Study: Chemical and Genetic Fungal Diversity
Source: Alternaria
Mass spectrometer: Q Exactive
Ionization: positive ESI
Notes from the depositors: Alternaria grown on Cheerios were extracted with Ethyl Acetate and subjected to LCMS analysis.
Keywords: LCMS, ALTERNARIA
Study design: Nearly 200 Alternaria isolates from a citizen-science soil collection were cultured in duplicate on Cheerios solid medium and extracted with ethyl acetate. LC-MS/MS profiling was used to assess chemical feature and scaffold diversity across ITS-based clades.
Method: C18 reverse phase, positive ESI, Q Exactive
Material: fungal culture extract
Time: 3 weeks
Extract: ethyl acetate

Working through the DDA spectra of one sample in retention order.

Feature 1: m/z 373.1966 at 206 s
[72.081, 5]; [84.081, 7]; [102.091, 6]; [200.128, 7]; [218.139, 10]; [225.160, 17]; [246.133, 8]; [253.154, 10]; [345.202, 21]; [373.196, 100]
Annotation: The ion is C17H29N2O7+. Estimated probability 0.93.
Peak formulas, by exact mass: 72.081 C4H10N+; 84.081 C5H10N+; 102.091 C5H12NO+; 200.128 C10H18NO3+ loss of C7H11NO4; 218.139 C10H20NO4+ loss of C7H9NO3; 225.160 C12H21N2O2+ loss of C5H8O5; 246.133 C11H20NO5+ loss of C6H9NO2; 253.154 C13H21N2O3+ loss of C4H8O4; 345.202 C16H29N2O6+ loss of CO; 373.196 C17H29N2O7+ precursor

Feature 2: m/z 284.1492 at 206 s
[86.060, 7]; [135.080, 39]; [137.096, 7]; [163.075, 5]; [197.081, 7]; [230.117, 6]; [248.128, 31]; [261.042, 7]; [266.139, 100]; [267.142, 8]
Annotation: The ion is C14H22NO5+. Estimated probability 0.99.
Peak formulas, by exact mass: 86.060 C4H8NO+ loss of C10H14O4; 135.080 C9H11O+ loss of C5H11NO4; 137.096 C9H13O+ loss of C5H9NO4; 163.075 C10H11O2+ loss of C4H11NO3; 197.081 C10H13O4+ loss of C4H9NO; 230.117 C14H16NO2+ loss of 3 H2O; 248.128 C14H18NO3+ loss of 2 H2O; 266.139 C14H20NO4+ loss of H2O

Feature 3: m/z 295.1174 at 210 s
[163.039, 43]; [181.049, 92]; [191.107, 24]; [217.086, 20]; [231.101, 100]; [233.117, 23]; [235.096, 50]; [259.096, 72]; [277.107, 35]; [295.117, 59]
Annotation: The ion is C15H19O6+. Estimated probability 1.00.
Peak formulas, by exact mass: 163.039 C9H7O3+ loss of C6H12O3; 181.049 C9H9O4+ loss of C6H10O2; 191.107 C12H15O2+ loss of C3H4O4; 217.086 C13H13O3+ loss of C2H6O3; 231.101 C14H15O3+ loss of CH2O2 + H2O; 233.117 C14H17O3+ loss of CH2O3; 235.096 C13H15O4+ loss of C2H4O2; 259.096 C15H15O4+ loss of 2 H2O; 277.107 C15H17O5+ loss of H2O; 295.117 C15H19O6+ precursor

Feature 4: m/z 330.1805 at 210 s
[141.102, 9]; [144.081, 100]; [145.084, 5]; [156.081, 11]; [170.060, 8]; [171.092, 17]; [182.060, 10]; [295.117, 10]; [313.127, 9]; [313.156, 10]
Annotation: C18H24N3O3+; most likely C18H23N3O3 as [M+H]+. No structure assigned. Class: Carboxylic acids and derivatives. Estimated probability 0.97.
Peak formulas, by exact mass: 141.102 C7H13N2O+ loss of C11H11NO2; 144.081 C10H10N+ loss of C8H14N2O3; 156.081 C11H10N+ loss of C7H14N2O3; 170.060 C11H8NO+ loss of C7H16N2O2; 171.092 C11H11N2+ loss of C7H13NO3; 182.060 C12H8NO+ loss of C6H16N2O2
Ranked candidates for C18H23N3O3 [M+H]+: 10% CC(C)CC(NC(=O)C1Cc2c([nH]c3ccccc23)CN1)C(=O)O (in silico); 3% CCC(C)C(NC(=O)C1Cc2c([nH]c3ccccc23)CN1)C(=O)O (in silico); 87% something else

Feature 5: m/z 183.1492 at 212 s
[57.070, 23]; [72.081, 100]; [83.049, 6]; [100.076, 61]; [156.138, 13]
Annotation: The ion is C10H19N2O+. Estimated probability 1.00.
Peak formulas, by exact mass: 57.070 C4H9+ loss of C6H10N2O; 72.081 C4H10N+ loss of C6H9NO; 83.049 C5H7O+ loss of C5H12N2; 100.076 C5H10NO+ loss of C5H9N; 156.138 C9H18NO+ loss of HCN

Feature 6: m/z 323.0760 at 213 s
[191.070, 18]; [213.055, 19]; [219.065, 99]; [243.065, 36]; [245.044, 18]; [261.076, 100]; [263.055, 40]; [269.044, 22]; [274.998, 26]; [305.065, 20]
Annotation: C15H15O8+; most likely C15H14O8 as [M+H]+. No structure assigned. Estimated probability 0.99.
Peak formulas, by exact mass: 191.070 C11H11O3+ loss of C4H4O5; 213.055 C13H9O3+ loss of C2H6O5; 219.065 C12H11O4+ loss of C3H4O4; 243.065 C14H11O4+ loss of CH4O4; 245.044 C13H9O5+ loss of C2H6O3; 261.076 C14H13O5+ loss of CH2O3; 263.055 C13H11O6+ loss of C2H4O2; 269.044 C15H9O5+ loss of 3 H2O; 305.065 C15H13O7+ loss of H2O
Ranked candidates for C15H14O8 [M+H]+: 32% COc1cc(O)c(C(=O)O)c(C2=CC(=O)OC2(C)CC(=O)O)c1; 8% COc1cc(O)c2c(c1)C1(CC(=O)O)OC(=O)CC1(C)OC2=O; 6% COc1cc(O)c2c(c1)C(=CC(=O)O)C(C)(CC(=O)O)OC2=O; 54% something else

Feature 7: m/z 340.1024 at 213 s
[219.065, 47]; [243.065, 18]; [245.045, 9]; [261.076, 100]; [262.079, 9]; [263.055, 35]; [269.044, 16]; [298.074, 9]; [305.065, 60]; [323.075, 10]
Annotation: The ion is C15H18NO8+. Estimated probability 1.00.
Peak formulas, by exact mass: 219.065 C12H11O4+ loss of C3H7NO4; 243.065 C14H11O4+ loss of CH7NO4; 245.045 C13H9O5+ loss of C2H9NO3; 261.076 C14H13O5+ loss of CH5NO3; 263.055 C13H11O6+ loss of C2H7NO2; 269.044 C15H9O5+ loss of H9NO3; 305.065 C15H13O7+ loss of H2O + NH3; 323.075 C15H15O8+ loss of NH3

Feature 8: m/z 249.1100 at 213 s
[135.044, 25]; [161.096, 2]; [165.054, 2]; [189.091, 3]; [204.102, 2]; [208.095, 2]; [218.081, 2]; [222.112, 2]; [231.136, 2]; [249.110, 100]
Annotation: The ion is C12H18NaO4+. This ion alone may not settle the call. Estimated probability 0.91.
Peak formulas, by exact mass: 135.044 C8H7O2+ loss of C4H11NaO2; 161.096 C11H13O+ loss of CH5NaO3; 165.054 C9H9O3+ loss of C3H9NaO; 189.091 C12H13O2+ loss of H5NaO2; 249.110 C12H18NaO4+ precursor

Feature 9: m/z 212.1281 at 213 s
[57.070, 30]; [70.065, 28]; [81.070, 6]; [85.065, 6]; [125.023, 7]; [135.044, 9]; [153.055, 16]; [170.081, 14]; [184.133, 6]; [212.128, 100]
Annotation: The ion is C11H18NO3+. Estimated probability 1.00.
Peak formulas, by exact mass: 57.070 C4H9+ loss of C7H9NO3; 70.065 C4H8N+ loss of C7H10O3; 81.070 C6H9+ loss of C5H9NO3; 85.065 C5H9O+ loss of C6H9NO2; 125.023 C6H5O3+ loss of C5H13N; 135.044 C8H7O2+ loss of C3H11NO; 153.055 C8H9O3+ loss of C3H9N; 170.081 C8H12NO3+ loss of C3H6; 184.133 C10H18NO2+ loss of CO; 212.128 C11H18NO3+ precursor

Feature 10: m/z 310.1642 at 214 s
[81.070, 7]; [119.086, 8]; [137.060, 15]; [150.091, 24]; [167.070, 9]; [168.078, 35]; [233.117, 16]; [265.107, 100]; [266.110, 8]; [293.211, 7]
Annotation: The ion is C16H24NO5+. Estimated probability 0.95.
Peak formulas, by exact mass: 81.070 C6H9+; 119.086 C9H11+ loss of C7H13NO5; 137.060 C8H9O2+ loss of C8H15NO3; 150.091 C9H12NO+ loss of C7H12O4; 167.070 C9H11O3+ loss of C7H13NO2; 168.078 C9H12O3+•; 233.117 C14H17O3+ loss of C2H7NO2; 265.107 C14H17O5+ loss of C2H7N

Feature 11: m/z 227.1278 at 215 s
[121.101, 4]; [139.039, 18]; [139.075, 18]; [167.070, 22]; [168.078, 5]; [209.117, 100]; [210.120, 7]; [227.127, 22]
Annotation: C12H19O4+; most likely C12H18O4 as [M+H]+. No structure assigned. Class: Pyrans. Estimated probability 1.00.
Peak formulas, by exact mass: 139.039 C7H7O3+ loss of C5H12O; 139.075 C8H11O2+ loss of C4H8O2; 167.070 C9H11O3+ loss of C3H8O; 209.117 C12H17O3+ loss of H2O; 227.127 C12H19O4+ precursor
Ranked candidates for C12H18O4 [M+H]+: 31% Scopupyrone, COc1cc(C(C)CC(C)O)oc(=O)c1C; 69% something else

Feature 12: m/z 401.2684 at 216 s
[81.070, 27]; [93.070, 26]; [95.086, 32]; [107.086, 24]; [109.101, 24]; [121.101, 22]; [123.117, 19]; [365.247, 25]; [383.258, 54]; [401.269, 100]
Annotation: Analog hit: 9-acetyl-17-hydroxy-10,14-dimethyl-20-oxahexacyclo[11.9.0.0<2,10>.0<4,9>.0<14, 19>.0<19,21>]docosane | CC(=O)C12CCCCC1CC1C3CC4OC45CC(O)CCC5(C)C3CCC12C | [M+H]+ | delta +13.9793 | +O -H2. That gives C25H36O4 ([M+H]+). Treat the relationship as a lead only.
Peak formulas, by exact mass: 81.070 C6H9+; 93.070 C7H9+; 95.086 C7H11+; 107.086 C8H11+; 109.101 C8H13+; 365.247 C25H33O2+ loss of 2 H2O; 383.258 C25H35O3+ loss of H2O; 401.269 C25H37O4+ precursor

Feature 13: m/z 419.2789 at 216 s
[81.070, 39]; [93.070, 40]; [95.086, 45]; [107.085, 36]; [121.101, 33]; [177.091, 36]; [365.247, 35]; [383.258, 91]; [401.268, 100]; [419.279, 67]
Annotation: C25H39O5+; most likely C25H38O5 as [M+H]+. No structure assigned. Estimated probability 0.87.
Peak formulas, by exact mass: 81.070 C6H9+; 93.070 C7H9+; 95.086 C7H11+; 107.085 C8H11+; 177.091 C11H13O2+; 365.247 C25H33O2+ loss of 3 H2O; 383.258 C25H35O3+ loss of 2 H2O; 401.268 C25H37O4+ loss of H2O; 419.279 C25H39O5+ precursor

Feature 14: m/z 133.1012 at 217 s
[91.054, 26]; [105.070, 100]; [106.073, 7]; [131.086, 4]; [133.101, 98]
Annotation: The ion is C10H13+. Estimated probability 1.00.
Peak formulas, by exact mass: 91.054 C7H7+ loss of C3H6; 105.070 C8H9+ loss of C2H4; 133.101 C10H13+ precursor

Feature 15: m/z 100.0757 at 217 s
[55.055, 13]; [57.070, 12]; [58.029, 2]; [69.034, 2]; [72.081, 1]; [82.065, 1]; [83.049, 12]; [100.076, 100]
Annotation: The ion is C5H10NO+. Estimated probability 1.00.
Peak formulas, by exact mass: 55.055 C4H7+ loss of CH3NO; 57.070 C4H9+ loss of HNCO; 58.029 C2H4NO+ loss of C3H6; 69.034 C4H5O+ loss of CH5N; 72.081 C4H10N+ loss of CO; 82.065 C5H8N+ loss of H2O; 83.049 C5H7O+ loss of NH3; 100.076 C5H10NO+ precursor

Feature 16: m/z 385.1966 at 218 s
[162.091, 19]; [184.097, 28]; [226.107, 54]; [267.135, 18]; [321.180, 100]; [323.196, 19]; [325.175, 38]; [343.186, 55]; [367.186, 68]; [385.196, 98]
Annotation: C18H29N2O7+; most likely C18H28N2O7 as [M+H]+. No structure assigned. Class: Carboxylic acids and derivatives. Estimated probability 0.94.
Peak formulas, by exact mass: 162.091 C10H12NO+; 184.097 C9H14NO3+; 226.107 C11H16NO4+ loss of C7H13NO3; 267.135 C13H19N2O4+ loss of C5H10O3; 321.180 C17H25N2O4+ loss of CH2O2 + H2O; 323.196 C17H27N2O4+ loss of CH2O3; 325.175 C16H25N2O5+ loss of C2H4O2; 343.186 C16H27N2O6+ loss of C2H2O; 367.186 C18H27N2O6+ loss of H2O; 385.196 C18H29N2O7+ precursor

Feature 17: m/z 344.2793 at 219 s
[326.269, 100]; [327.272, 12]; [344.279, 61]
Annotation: The ion is C19H38NO4+. Estimated probability 1.00.
Peak formulas, by exact mass: 326.269 C19H36NO3+ loss of H2O; 344.279 C19H38NO4+ precursor

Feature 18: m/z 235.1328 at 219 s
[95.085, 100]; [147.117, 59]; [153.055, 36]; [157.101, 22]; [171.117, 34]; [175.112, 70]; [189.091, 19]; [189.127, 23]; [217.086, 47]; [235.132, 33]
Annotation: The ion is C14H19O3+. Possibly formed in the source. Estimated probability 1.00.
Peak formulas, by exact mass: 95.085 C7H11+ loss of C7H8O3; 147.117 C11H15+ loss of C3H4O3; 153.055 C8H9O3+ loss of C6H10; 157.101 C12H13+ loss of C2H6O3; 171.117 C13H15+ loss of CH2O2 + H2O; 175.112 C12H15O+ loss of C2H4O2; 189.091 C12H13O2+ loss of C2H6O; 189.127 C13H17O+ loss of CH2O2; 235.132 C14H19O3+ precursor

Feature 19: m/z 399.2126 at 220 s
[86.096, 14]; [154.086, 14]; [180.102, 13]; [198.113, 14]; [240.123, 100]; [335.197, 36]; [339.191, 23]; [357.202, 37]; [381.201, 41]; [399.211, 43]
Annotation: C19H31N2O7+; most likely C19H30N2O7 as [M+H]+. No structure assigned. Estimated probability 0.88.
Peak formulas, by exact mass: 86.096 C5H12N+; 154.086 C8H12NO2+; 180.102 C10H14NO2+; 198.113 C10H16NO3+; 240.123 C12H18NO4+ loss of C7H13NO3; 335.197 C18H27N2O4+ loss of CH2O2 + H2O; 339.191 C17H27N2O5+ loss of C2H4O2; 357.202 C17H29N2O6+ loss of C2H2O; 381.201 C19H29N2O6+ loss of H2O; 399.211 C19H31N2O7+ precursor

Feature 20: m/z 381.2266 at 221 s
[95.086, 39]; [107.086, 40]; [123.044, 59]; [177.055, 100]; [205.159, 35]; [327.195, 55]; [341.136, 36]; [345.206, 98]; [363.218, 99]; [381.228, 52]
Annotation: C21H33O6+; most likely C21H32O6 as [M+H]+. No structure assigned. Estimated probability 0.92.
Peak formulas, by exact mass: 95.086 C7H11+; 107.086 C8H11+; 123.044 C7H7O2+; 177.055 C10H9O3+; 205.159 C14H21O+ loss of C7H12O5; 327.195 C21H27O3+ loss of 3 H2O; 345.206 C21H29O4+ loss of 2 H2O; 381.228 C21H33O6+ precursor

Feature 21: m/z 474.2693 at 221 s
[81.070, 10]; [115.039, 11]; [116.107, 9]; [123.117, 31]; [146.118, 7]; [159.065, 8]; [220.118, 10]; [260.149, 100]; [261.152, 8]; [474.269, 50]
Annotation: C23H40NO9+; most likely C23H39NO9 as [M+H]+. No structure assigned. Class: Carboxylic acids and derivatives. Estimated probability 0.92.
Peak formulas, by exact mass: 81.070 C6H9+; 115.039 C5H7O3+; 116.107 C6H14NO+; 123.117 C9H15+; 146.118 C7H16NO2+; 159.065 C7H11O4+; 220.118 C9H18NO5+; 260.149 C12H22NO5+; 474.269 C23H40NO9+ precursor
Ranked candidates for C23H39NO9 [M+H]+: 22% COC(=O)CCC(=O)OCCOCCN1C(C)(C)CC(OC(=O)CCC(=O)OC)CC1(C)C (in silico); 78% something else

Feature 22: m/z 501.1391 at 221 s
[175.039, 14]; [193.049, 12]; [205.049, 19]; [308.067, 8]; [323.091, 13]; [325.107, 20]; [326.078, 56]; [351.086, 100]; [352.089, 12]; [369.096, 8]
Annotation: The ion is C25H25O11+. Estimated probability 0.93.
Peak formulas, by exact mass: 175.039 C10H7O3+; 193.049 C10H9O4+; 205.049 C11H9O4+; 323.091 C19H15O5+ loss of C6H10O6; 325.107 C19H17O5+ loss of C6H8O6; 326.078 C18H14O6+•; 351.086 C20H15O6+ loss of C5H10O5; 369.096 C20H17O7+ loss of C5H8O4

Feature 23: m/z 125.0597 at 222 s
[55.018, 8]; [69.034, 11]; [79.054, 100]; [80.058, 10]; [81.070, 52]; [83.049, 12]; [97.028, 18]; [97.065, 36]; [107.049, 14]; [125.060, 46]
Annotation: The ion is C7H9O2+. Estimated probability 1.00.
Peak formulas, by exact mass: 55.018 C3H3O+ loss of C4H6O; 69.034 C4H5O+ loss of C3H4O; 79.054 C6H7+ loss of CH2O2; 81.070 C6H9+ loss of CO2; 83.049 C5H7O+ loss of C2H2O; 97.028 C5H5O2+ loss of C2H4; 97.065 C6H9O+ loss of CO; 107.049 C7H7O+ loss of H2O; 125.060 C7H9O2+ precursor

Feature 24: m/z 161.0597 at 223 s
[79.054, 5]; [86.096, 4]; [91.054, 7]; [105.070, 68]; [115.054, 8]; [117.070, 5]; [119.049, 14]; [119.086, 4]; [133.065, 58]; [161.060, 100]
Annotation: The ion is C10H9O2+. Estimated probability 1.00.
Peak formulas, by exact mass: 79.054 C6H7+ loss of C4H2O2; 91.054 C7H7+ loss of C3H2O2; 105.070 C8H9+ loss of C2O2; 115.054 C9H7+ loss of CH2O2; 117.070 C9H9+ loss of CO2; 119.049 C8H7O+ loss of C2H2O; 133.065 C9H9O+ loss of CO; 161.060 C10H9O2+ precursor

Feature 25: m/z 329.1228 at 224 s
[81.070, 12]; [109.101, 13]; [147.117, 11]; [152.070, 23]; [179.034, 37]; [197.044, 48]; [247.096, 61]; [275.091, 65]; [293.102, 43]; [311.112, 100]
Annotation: C15H21O8+; most likely C15H20O8 as [M+H]+. No structure assigned. Estimated probability 0.92.
Peak formulas, by exact mass: 81.070 C6H9+; 109.101 C8H13+; 147.117 C11H15+ loss of C4H6O8; 179.034 C9H7O4+ loss of C6H14O4; 197.044 C9H9O5+ loss of C6H12O3; 247.096 C14H15O4+ loss of CH6O4; 275.091 C15H15O5+ loss of 3 H2O; 293.102 C15H17O6+ loss of 2 H2O; 311.112 C15H19O7+ loss of H2O

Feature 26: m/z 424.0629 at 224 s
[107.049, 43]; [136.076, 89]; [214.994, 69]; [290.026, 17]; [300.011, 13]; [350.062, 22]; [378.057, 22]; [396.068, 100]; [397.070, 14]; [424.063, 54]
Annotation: C17H18N3O6S2+; most likely C17H17N3O6S2 as [M+H]+. No structure assigned. Estimated probability 0.90.
Peak formulas, by exact mass: 107.049 C7H7O+; 136.076 C8H10NO+; 290.026 C9H12N3O4S2+ loss of C8H6O2; 300.011 C10H10N3O4S2+ loss of C7H8O2; 350.062 C15H16N3O3S2+ loss of C2H2O3; 378.057 C16H16N3O4S2+ loss of CH2O2; 396.068 C16H18N3O5S2+ loss of CO; 424.063 C17H18N3O6S2+ precursor

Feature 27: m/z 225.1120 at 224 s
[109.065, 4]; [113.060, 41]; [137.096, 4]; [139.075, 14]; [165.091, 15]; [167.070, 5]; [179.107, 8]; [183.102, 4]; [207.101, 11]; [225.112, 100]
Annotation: The ion is C12H17O4+. Estimated probability 1.00.
Peak formulas, by exact mass: 109.065 C7H9O+ loss of C5H8O3; 113.060 C6H9O2+ loss of C6H8O2; 137.096 C9H13O+ loss of C3H4O3; 139.075 C8H11O2+ loss of C4H6O2; 165.091 C10H13O2+ loss of C2H4O2; 167.070 C9H11O3+ loss of C3H6O; 179.107 C11H15O2+ loss of CH2O2; 183.102 C10H15O3+ loss of C2H2O; 207.101 C12H15O3+ loss of H2O; 225.112 C12H17O4+ precursor

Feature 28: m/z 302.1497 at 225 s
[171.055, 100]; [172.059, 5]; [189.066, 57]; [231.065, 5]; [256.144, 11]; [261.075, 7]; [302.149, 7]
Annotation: C16H20N3O3+; most likely C16H19N3O3 as [M+H]+. No structure assigned. Class: Carboxylic acids and derivatives. Estimated probability 0.98.
Peak formulas, by exact mass: 171.055 C10H7N2O+ loss of C6H13NO2; 189.066 C10H9N2O2+ loss of C6H11NO; 256.144 C15H18N3O+ loss of CH2O2; 302.149 C16H20N3O3+ precursor

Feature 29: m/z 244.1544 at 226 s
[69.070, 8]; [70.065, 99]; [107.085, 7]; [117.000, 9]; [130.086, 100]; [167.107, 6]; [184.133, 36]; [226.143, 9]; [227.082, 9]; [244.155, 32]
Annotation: The ion is C12H22NO4+. Class: Carboxylic acids and derivatives. Estimated probability 1.00.
Peak formulas, by exact mass: 69.070 C5H9+ loss of C7H13NO4; 70.065 C4H8N+ loss of C8H14O4; 107.085 C8H11+ loss of C4H11NO4; 130.086 C6H12NO2+ loss of C6H10O2; 167.107 C10H15O2+ loss of C2H7NO2; 184.133 C10H18NO2+ loss of C2H4O2; 226.143 C12H20NO3+ loss of H2O; 244.155 C12H22NO4+ precursor

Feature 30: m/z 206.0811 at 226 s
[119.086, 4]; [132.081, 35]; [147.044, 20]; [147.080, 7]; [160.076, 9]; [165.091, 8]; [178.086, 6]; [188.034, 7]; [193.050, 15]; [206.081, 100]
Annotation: The ion is C11H12NO3+. Estimated probability 0.99.
Peak formulas, by exact mass: 119.086 C9H11+ loss of C2HNO3; 132.081 C9H10N+ loss of C2H2O3; 147.044 C9H7O2+ loss of C2H5NO; 147.080 C10H11O+ loss of CHNO2; 160.076 C10H10NO+ loss of CH2O2; 178.086 C10H12NO2+ loss of CO; 206.081 C11H12NO3+ precursor
